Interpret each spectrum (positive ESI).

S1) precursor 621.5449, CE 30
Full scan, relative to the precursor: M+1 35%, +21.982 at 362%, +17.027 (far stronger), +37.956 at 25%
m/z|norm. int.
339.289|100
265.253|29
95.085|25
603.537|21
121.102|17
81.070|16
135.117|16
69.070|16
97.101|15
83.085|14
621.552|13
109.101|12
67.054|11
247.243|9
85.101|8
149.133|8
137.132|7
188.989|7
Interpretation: Best ion formula, uncertain: C39H73O5+. This ion alone may not settle the call. (p = 0.76). Eluted at 1022 s.
Assigned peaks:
  339.289 C21H39O3+
  265.253 C18H33O+
  149.133 C11H17+
  137.132 C10H17+
  135.117 C10H15+
  121.102 C9H13+
  109.101 C8H13+
  97.101 C7H13+
  95.085 C7H11+
  85.101 C6H13+
  83.085 C6H11+
  81.070 C6H9+
  69.070 C5H9+
  67.054 C5H7+

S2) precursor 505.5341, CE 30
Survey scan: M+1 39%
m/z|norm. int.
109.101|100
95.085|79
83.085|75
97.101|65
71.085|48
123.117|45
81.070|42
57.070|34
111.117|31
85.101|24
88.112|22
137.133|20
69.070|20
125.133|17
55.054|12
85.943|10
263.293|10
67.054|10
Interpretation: Best ion formula, uncertain: C35H69O+. (p = 0.69). Eluted at 1022 s.
Assigned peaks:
  137.133 C10H17+
  125.133 C9H17+
  123.117 C9H15+
  111.117 C8H15+
  109.101 C8H13+
  97.101 C7H13+
  95.085 C7H11+
  85.101 C6H13+
  83.085 C6H11+
  81.070 C6H9+
  71.085 C5H11+
  69.070 C5H9+
  67.054 C5H7+
  57.070 C4H9+
  55.054 C4H7+
Ranked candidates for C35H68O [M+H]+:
  pentatriaconta-9,26-dien-18-ol, CCCCCCCCC=CCCCCCCCC(O)CCCCCCCC=CCCCCCCCC, p=7%
  pentatriacont-26-en-2-one, CCCCCCCCC=CCCCCCCCCCCCCCCCCCCCCCCCC(C)=O, p=4%
  none of these, p=89%

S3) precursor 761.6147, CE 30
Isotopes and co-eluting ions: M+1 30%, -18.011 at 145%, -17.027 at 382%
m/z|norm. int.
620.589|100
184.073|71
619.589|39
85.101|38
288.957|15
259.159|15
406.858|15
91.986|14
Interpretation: Composition C42H86N2O7P+; not identified further. This ion alone may not settle the call. (p = 0.93). Eluted at 1022 s.
Assigned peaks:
  619.589 C36H80N2O3P+ (C6H6O4 lost)
  184.073 C5H15NO4P+
  85.101 C6H13+

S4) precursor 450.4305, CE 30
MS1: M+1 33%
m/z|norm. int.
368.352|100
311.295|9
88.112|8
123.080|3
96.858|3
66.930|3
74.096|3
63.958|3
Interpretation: Best ion formula, uncertain: C29H56NO2+. (p = 0.74). Eluted at 1024 s.
Assigned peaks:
  368.352 C23H46NO2+ (C6H10 lost)
  311.295 C20H39O2+ (C9H17N lost)
  88.112 C5H14N+

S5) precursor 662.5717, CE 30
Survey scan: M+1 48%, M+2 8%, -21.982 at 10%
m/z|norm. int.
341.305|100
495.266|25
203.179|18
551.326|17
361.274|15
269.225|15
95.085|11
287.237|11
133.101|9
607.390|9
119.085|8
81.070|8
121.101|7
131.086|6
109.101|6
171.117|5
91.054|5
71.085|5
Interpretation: Lipid DG 18:0_20:4 (C41H72O5, [M+NH4]+), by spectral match. (diacylglycerol). Eluted at 1025 s.
Assigned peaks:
  341.305 C21H41O3+
  287.237 C20H31O+
  269.225 C20H29+
  203.179 C15H23+
  171.117 C13H15+
  133.101 C10H13+
  131.086 C10H11+
  121.101 C9H13+
  119.085 C9H11+
  109.101 C8H13+
  95.085 C7H11+
  91.054 C7H7+

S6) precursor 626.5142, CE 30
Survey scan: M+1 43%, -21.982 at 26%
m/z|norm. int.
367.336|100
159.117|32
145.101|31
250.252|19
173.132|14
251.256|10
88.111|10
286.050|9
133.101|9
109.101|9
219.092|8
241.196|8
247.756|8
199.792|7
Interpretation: Precursor ion composition C40H68NO4+; no structure assigned. Eluted at 1026 s.
Assigned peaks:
  367.336 C27H43+
  250.252 C17H32N+
  173.132 C13H17+
  159.117 C12H15+
  145.101 C11H13+
  133.101 C10H13+
  109.101 C8H13+

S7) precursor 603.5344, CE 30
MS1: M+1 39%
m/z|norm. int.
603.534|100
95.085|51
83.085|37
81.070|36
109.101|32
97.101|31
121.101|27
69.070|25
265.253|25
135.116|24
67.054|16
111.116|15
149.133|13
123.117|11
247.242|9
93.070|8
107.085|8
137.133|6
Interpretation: Composition C39H71O4+; not identified further. Likely class: Glycerolipids. (p = 1.00). Eluted at 1028 s.
Assigned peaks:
  603.534 C39H71O4+ precursor
  265.253 C18H33O+
  247.242 C18H31+
  149.133 C11H17+
  137.133 C10H17+
  135.116 C10H15+
  123.117 C9H15+
  121.101 C9H13+
  111.116 C8H15+
  109.101 C8H13+
  107.085 C8H11+
  97.101 C7H13+
  95.085 C7H11+
  93.070 C7H9+
  83.085 C6H11+
  81.070 C6H9+
  69.070 C5H9+
  67.054 C5H7+

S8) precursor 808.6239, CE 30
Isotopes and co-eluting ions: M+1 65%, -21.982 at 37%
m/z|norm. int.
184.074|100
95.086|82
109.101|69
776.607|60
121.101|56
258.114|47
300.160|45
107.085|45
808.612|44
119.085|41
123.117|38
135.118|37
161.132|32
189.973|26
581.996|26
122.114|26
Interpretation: The ion is best explained as C47H87NO7P+. Eluted at 1029 s.
Assigned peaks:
  808.612 C47H87NO7P+ precursor
  300.160 C18H22NO3+
  161.132 C12H17+
  123.117 C9H15+
  121.101 C9H13+
  119.085 C9H11+
  109.101 C8H13+
  107.085 C8H11+
  95.086 C7H11+

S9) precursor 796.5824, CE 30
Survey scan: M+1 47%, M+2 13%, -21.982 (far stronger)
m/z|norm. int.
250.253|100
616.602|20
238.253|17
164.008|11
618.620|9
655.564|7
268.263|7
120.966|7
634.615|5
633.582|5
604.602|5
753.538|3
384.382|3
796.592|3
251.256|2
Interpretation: Lipid PE 38:1 (C43H84NO8P, [M+Na]+); chains and positions are not fixed. This ion alone may not settle the call. (p = 0.92). Eluted at 1029 s.
Assigned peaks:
  616.602 C41H78NO2+ (C2H6NaO6P lost)
  604.602 C40H78NO2+ (C3H6NaO6P lost)
  268.263 C17H34NO+
  250.253 C17H32N+
  238.253 C16H32N+
  164.008 C2H8NNaO4P+

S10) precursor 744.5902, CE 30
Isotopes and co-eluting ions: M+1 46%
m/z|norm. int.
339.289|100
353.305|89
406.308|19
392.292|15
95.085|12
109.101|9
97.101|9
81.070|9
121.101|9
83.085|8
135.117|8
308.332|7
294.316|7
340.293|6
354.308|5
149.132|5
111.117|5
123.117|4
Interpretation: C42H83NO7P+; most likely C42H82NO7P as [M+H]+. No structure assigned. Likely class: Glycerophospholipids. (p = 0.99). Eluted at 1029 s.
Assigned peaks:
  406.308 C21H45NO4P+
  392.292 C20H43NO4P+
  353.305 C22H41O3+
  339.289 C21H39O3+
  294.316 C20H40N+
  149.132 C11H17+
  135.117 C10H15+
  123.117 C9H15+
  121.101 C9H13+
  111.117 C8H15+
  109.101 C8H13+
  97.101 C7H13+
  95.085 C7H11+
  83.085 C6H11+
  81.070 C6H9+

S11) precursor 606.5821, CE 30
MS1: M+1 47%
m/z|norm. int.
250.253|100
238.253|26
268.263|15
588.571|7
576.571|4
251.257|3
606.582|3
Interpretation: Composition C39H76NO3+; not identified further. Likely class: Sphingolipids. (p = 1.00). Eluted at 1029 s.
Assigned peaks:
  606.582 C39H76NO3+ precursor
  588.571 C39H74NO2+ (H2O lost)
  268.263 C17H34NO+
  250.253 C17H32N+
  238.253 C16H32N+

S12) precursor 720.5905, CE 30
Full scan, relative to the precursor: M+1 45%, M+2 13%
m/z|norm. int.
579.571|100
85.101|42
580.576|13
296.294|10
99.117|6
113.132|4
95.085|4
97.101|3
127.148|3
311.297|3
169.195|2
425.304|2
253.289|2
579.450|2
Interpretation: Composition C40H83NO7P+; not identified further. Likely class: Glycerophospholipids. (p = 0.98). Eluted at 1029 s.
Assigned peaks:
  579.571 C38H75O3+ (C2H8NO4P lost)
  296.294 C19H38NO+
  113.132 C8H17+
  99.117 C7H15+
  85.101 C6H13+

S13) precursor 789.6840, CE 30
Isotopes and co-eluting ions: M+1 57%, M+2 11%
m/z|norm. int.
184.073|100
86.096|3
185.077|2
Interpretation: [M+H]+ of SM 40:0;O2, C45H93N2O6P (rule-based lipid annotation). Eluted at 1030 s.
Assigned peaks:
  184.073 C5H15NO4P+

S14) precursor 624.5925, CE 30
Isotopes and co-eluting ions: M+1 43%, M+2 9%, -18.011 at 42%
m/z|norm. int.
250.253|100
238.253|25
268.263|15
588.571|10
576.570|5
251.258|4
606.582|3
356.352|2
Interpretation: C39H78NO4+; most likely C39H77NO4 as [M+H]+. No structure assigned. (p = 0.99). Eluted at 1031 s.
Assigned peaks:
  588.571 C39H74NO2+ (2 H2O lost)
  576.570 C38H74NO2+ (CH4O2 lost)
  268.263 C17H34NO+
  250.253 C17H32N+
  238.253 C16H32N+

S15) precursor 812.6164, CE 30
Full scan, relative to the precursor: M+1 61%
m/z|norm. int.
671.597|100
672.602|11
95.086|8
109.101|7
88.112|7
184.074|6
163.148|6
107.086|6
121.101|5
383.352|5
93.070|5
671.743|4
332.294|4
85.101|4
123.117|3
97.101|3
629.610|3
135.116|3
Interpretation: Composition C46H87NO8P+; not identified further. Likely class: Glycerophospholipids. (p = 1.00). Eluted at 1031 s.
Assigned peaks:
  671.597 C44H79O4+ (C2H8NO4P lost)
  383.352 C24H47O3+
  332.294 C22H38NO+
  163.148 C12H19+
  121.101 C9H13+
  109.101 C8H13+
  107.086 C8H11+
  95.086 C7H11+
  93.070 C7H9+
  88.112 C5H14N+

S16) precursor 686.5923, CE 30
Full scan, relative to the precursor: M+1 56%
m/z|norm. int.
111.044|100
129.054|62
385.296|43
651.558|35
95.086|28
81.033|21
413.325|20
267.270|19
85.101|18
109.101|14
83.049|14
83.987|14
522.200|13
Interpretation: C40H80NO7+; most likely C40H76O7 as [M+NH4]+. No structure assigned. (p = 0.99). Eluted at 1032 s.
Assigned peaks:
  413.325 C24H45O5+
  129.054 C6H9O3+
  111.044 C6H7O2+
  109.101 C8H13+
  95.086 C7H11+
  85.101 C6H13+
  83.049 C5H7O+
  81.033 C5H5O+
Ranked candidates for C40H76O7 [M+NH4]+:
  CCCCCCCCCCCCCCCCCC(=O)OCC(OC(=O)CCCCCCCCCCCCCCC)C1OCC(O)C1O (in silico), p=5%
  CCCCCCCCCCCCCCCCCC(=O)OC(COC(=O)CCCCCCCCCCCCCCC)C1OCC(O)C1O (in silico), p=4%
  CCCCCCCCCCCCCCCCCC(=O)OCC(O)C1OCC(OC(=O)CCCCCCCCCCCCCCC)C1O, p=4%
  none of these, p=87%

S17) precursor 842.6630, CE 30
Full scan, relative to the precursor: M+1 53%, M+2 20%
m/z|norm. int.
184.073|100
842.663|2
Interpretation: C48H93NO8P+; most likely C48H92NO8P as [M+H]+. No structure assigned. Likely class: Glycerophospholipids. (p = 0.99). Eluted at 1032 s.
Assigned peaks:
  842.663 C48H93NO8P+ precursor
  184.073 C5H15NO4P+

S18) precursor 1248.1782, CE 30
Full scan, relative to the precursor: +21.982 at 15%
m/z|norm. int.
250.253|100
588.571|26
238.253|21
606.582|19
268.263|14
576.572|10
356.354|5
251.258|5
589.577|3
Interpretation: Composition C78H155N2O8+; not identified further. (p = 0.96). Eluted at 1032 s.
Assigned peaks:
  268.263 C17H34NO+
  250.253 C17H32N+
  238.253 C16H32N+

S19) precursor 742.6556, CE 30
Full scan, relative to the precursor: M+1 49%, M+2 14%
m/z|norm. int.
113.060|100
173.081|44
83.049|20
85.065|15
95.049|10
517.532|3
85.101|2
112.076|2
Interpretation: Formula only (level 4): ion C44H88NO7+; adduct uncertain. Eluted at 1032 s.
Assigned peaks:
  173.081 C8H13O4+
  113.060 C6H9O2+
  95.049 C6H7O+
  85.065 C5H9O+
  83.049 C5H7O+

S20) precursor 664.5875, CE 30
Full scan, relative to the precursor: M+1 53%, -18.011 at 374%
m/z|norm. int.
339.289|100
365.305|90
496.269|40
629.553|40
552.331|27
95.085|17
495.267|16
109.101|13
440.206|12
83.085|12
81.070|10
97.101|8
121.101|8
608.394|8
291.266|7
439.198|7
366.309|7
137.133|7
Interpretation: C41H78NO5+; most likely C41H74O5 as [M+NH4]+. No structure assigned. Likely class: Glycerolipids. (p = 0.98). Eluted at 1033 s.
Assigned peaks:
  365.305 C23H41O3+
  339.289 C21H39O3+
  137.133 C10H17+
  121.101 C9H13+
  109.101 C8H13+
  97.101 C7H13+
  95.085 C7H11+
  83.085 C6H11+
  81.070 C6H9+

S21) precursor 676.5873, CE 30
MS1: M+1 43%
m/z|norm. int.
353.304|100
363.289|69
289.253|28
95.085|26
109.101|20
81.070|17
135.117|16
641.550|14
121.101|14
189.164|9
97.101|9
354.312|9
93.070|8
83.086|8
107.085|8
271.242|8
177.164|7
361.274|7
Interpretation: DG 19:1_20:3, C42H74O5, [M+NH4]+; diacylglycerol by its class-specific fragments. Eluted at 1033 s.
Assigned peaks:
  641.550 C42H73O4+ (H2O + NH3 lost)
  363.289 C23H39O3+
  353.304 C22H41O3+
  289.253 C20H33O+
  271.242 C20H31+
  189.164 C14H21+
  177.164 C13H21+
  135.117 C10H15+
  121.101 C9H13+
  109.101 C8H13+
  107.085 C8H11+
  97.101 C7H13+
  95.085 C7H11+
  93.070 C7H9+
  83.086 C6H11+
  81.070 C6H9+

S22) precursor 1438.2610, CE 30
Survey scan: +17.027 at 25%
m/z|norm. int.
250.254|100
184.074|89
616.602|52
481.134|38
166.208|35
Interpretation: Unknown. Eluted at 1033 s.

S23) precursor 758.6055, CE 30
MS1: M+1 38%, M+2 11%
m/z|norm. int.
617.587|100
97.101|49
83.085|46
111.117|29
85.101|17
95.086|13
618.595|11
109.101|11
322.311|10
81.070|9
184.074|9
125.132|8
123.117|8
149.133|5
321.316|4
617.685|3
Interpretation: Composition C43H85NO7P+; not identified further. Likely class: Glycerophospholipids. (p = 0.99). Eluted at 1034 s.
Assigned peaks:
  617.587 C41H77O3+ (C2H8NO4P lost)
  184.074 C12H10NO+
  149.133 C11H17+
  125.132 C9H17+
  123.117 C9H15+
  111.117 C8H15+
  109.101 C8H13+
  97.101 C7H13+
  95.086 C7H11+
  85.101 C6H13+
  83.085 C6H11+
  81.070 C6H9+

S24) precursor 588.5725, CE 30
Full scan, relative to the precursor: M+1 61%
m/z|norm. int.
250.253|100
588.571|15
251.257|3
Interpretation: Lipid Cer 39:2;O2 (C39H75NO3, [M+H-H2O]+); chains and positions are not fixed. (p = 0.96). Eluted at 1034 s.
Assigned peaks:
  588.571 C39H74NO2+ precursor
  250.253 C17H32N+

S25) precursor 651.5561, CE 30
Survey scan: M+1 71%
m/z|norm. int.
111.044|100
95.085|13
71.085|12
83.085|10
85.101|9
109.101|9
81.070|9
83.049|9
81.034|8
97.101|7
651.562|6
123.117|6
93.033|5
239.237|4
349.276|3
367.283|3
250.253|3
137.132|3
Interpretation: Composition C40H75O6+; not identified further. (p = 0.96). Eluted at 1034 s.
Assigned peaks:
  651.562 C40H75O6+ precursor
  123.117 C9H15+
  111.044 C6H7O2+
  109.101 C8H13+
  97.101 C7H13+
  95.085 C7H11+
  93.033 C6H5O+
  85.101 C6H13+
  83.085 C6H11+
  83.049 C5H7O+
  81.070 C6H9+
  81.034 C5H5O+
  71.085 C5H11+

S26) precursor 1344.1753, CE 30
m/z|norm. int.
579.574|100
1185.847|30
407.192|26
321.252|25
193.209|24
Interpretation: No annotation. Eluted at 1034 s.

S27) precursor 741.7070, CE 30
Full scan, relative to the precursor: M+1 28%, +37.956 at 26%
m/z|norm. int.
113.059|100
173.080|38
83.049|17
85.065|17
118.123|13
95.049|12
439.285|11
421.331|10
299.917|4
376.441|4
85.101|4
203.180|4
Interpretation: Formula only (level 4): ion C45H93N2O5+; adduct uncertain. Eluted at 1036 s.
Assigned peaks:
  173.080 C8H13O4+
  118.123 C6H16NO+
  113.059 C6H9O2+
  95.049 C6H7O+
  85.065 C5H9O+
  83.049 C5H7O+

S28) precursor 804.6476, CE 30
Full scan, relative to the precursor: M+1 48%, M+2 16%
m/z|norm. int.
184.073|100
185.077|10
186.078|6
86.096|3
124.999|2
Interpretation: Fragments are those of a phosphatidylcholine. Mass fits PC 37:0, C45H90NO8P, as [M+H]+. Eluted at 1037 s.
Assigned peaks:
  184.073 C5H15NO4P+

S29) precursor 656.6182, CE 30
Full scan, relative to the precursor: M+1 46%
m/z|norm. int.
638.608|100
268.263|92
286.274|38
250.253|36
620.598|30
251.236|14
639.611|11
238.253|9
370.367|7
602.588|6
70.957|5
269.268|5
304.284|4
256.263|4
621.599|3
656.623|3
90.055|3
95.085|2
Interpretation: Lipid Cer 40:0;O4 (C40H81NO5, [M+H]+); chains and positions are not fixed. (p = 0.96). Eluted at 1038 s.
Assigned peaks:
  656.623 C40H82NO5+ precursor
  638.608 C40H80NO4+ (H2O lost)
  620.598 C40H78NO3+ (2 H2O lost)
  370.367 C23H48NO2+
  304.284 C17H38NO3+
  286.274 C17H36NO2+
  268.263 C17H34NO+
  256.263 C16H34NO+
  251.236 C17H31O+
  250.253 C17H32N+
  238.253 C16H32N+

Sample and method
Source: Caenorhabditis elegans
Mass spectrometer: Thermo Orbitrap ID-X Tribrid
Study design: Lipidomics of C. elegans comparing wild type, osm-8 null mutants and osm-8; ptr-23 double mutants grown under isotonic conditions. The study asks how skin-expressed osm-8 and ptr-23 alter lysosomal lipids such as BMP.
This injection: medium: NGM plates with OP50, 51 mM NaCl; time: day 1 adult; genotype: wild type; method: positive mode lipidomics, C18; material: whole worms (day 1 adults)
Project: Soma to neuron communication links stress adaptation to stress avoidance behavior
